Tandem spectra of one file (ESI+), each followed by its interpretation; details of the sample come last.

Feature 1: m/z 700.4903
MZ=146.982|INT=100 C2H5NaO4P+
MZ=184.074|INT=7
MZ=211.206|INT=4 C14H27O+
MZ=413.207|INT=6 C19H35NaO6P+
MZ=495.442|INT=46 C31H59O4+
MZ=517.424|INT=49 C31H58NaO4+
MZ=641.417|INT=23
MZ=700.491|INT=9 C36H72NNaO8P+ (precursor)
Identity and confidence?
[M+Na]+ of C36H72NO8P. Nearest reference: PC 28:0; the fit is partial. Class: phosphatidylcholine. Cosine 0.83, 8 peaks. RT 16.1 min.

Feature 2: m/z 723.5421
MZ=146.982|INT=15 C2H5NaO4P+
MZ=540.477|INT=100 C34H63NNaO2+
MZ=664.470|INT=44 C36H68NNaO6P+ (loss of C3H9N)
MZ=723.542|INT=5 C39H77N2NaO6P+ (precursor)
What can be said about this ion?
Lipid SM 34:2;O2 (C39H77N2O6P, [M+Na]+); chains and positions are not fixed. RT 16.5 min.

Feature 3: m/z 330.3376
MZ=106.119|INT=11
MZ=213.186|INT=6
MZ=269.322|INT=100 C19H41+ (loss of CH3NO2)
MZ=313.331|INT=14
What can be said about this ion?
Ion formula C20H44NO2+; adduct and structure open. RT 16.0 min.

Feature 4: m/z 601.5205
MZ=93.070|INT=29 C7H9+
MZ=95.086|INT=48 C7H11+
MZ=97.101|INT=16 C7H13+
MZ=107.086|INT=18 C8H11+
MZ=109.101|INT=29 C8H13+
MZ=121.102|INT=21 C9H13+
MZ=123.117|INT=15 C9H15+
MZ=135.117|INT=13 C10H15+
MZ=163.149|INT=16 C12H19+
MZ=601.521|INT=100 C39H69O4+ (precursor)
Which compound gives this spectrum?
Likely formula C39H70O5 ([M+H-H2O]+, ion C39H69O4+). Likely class: Glycerolipids. RT 16.1 min.

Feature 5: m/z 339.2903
MZ=95.086|INT=13 C7H11+
MZ=97.101|INT=11 C7H13+
MZ=109.101|INT=8 C8H13+
MZ=111.117|INT=5 C8H15+
MZ=121.101|INT=10 C9H13+
MZ=135.117|INT=9 C10H15+
MZ=149.133|INT=5 C11H17+
MZ=247.243|INT=4 C18H31+ (loss of C3H8O3)
MZ=265.253|INT=6 C18H33O+ (loss of C3H6O2)
MZ=339.290|INT=100 C21H39O3+ (precursor)
Best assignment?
Ion formula C21H39O3+; adduct and structure open. Possibly formed in the source. RT 16.0 min.

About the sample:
Organism or sample type: Homo sapiens
Instrument: LTQ Orbitrap Velos
Preparation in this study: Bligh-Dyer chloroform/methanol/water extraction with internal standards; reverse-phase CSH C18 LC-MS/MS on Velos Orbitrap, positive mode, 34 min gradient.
This injection: treatment: viral protein NSP4 plasmid; strain: HEK293T; material: cells; time: 48 h
Project: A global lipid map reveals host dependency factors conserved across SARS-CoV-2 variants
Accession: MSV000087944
